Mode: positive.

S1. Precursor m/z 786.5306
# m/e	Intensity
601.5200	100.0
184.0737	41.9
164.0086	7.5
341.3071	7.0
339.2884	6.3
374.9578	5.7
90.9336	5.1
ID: Fragments: 601.5200 C39H69O4+, 339.2884 C21H39O3+. Level 3: PS 36:3 | C42H76NO10P | [M+H]+.

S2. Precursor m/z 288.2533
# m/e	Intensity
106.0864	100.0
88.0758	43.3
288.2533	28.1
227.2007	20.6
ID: Peaks explained: 227.2007 C14H27O2+, 106.0864 C4H12NO2+, 88.0758 C4H10NO+. Level 2: Lauryl diethanolamide | C16H33NO3 | [M+H]+ | CCCCCCCCCCCC(=O)N(CCO)CCO Chain isomers are possible. (Lipids and lipid-like molecules > Fatty Acyls).

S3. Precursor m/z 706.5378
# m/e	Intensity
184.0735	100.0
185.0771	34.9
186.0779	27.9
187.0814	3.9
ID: phosphatidylcholine; PC 30:0; C38H76NO8P; [M+H]+.

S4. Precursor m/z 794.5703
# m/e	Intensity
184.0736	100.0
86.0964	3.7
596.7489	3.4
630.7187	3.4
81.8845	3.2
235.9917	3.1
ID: Ion formula C45H81NO8P+; adduct and structure open. Class: Glycerophospholipids.

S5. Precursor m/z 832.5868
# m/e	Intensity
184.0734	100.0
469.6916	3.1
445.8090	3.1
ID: [M+H]+ of PC 40:7, C48H82NO8P (rule-based lipid annotation).

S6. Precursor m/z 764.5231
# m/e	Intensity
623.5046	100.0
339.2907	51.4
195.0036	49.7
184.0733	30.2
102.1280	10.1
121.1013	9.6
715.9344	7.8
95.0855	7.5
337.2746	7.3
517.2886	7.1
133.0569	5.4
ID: Fragment formulas: 623.5046 C41H67O4+, 339.2907 C21H39O3+, 184.0733 C5H15NO4P+, 121.1013 C9H13+, 102.1280 C6H16N+, 95.0855 C7H11+. Ion formula C43H75NO8P+; adduct and structure open. Class: Glycerophospholipids.

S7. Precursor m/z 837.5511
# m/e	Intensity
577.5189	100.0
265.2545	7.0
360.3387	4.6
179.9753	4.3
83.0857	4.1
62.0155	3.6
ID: Peaks explained: 577.5189 C37H69O4+, 83.0857 C6H11+. Likely formula C43H81O13P ([M+H]+, ion C43H82O13P+). Class: Glycerophospholipids.

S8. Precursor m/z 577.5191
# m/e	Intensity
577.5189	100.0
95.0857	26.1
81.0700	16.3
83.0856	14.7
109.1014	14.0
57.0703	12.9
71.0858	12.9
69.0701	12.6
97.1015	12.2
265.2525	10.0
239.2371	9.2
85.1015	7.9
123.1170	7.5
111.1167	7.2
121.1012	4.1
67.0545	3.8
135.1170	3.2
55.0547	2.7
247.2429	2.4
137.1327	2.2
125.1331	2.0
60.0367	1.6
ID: Assigned ions: 109.1014 C8H13+, 95.0857 C7H11+, 83.0856 C6H11+, 81.0700 C6H9+, 71.0858 C5H11+, 57.0703 C4H9+. Ion formula C37H69O4+; adduct and structure open.

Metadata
Species: Homo sapiens
Instrument: Thermo Q Exactive Orbitrap
Method: positive polarity, reversed-phase C18
Strain: LNCaP AI
Material: LNCaP AI cells
Extract: butanol-methanol (1:1)
This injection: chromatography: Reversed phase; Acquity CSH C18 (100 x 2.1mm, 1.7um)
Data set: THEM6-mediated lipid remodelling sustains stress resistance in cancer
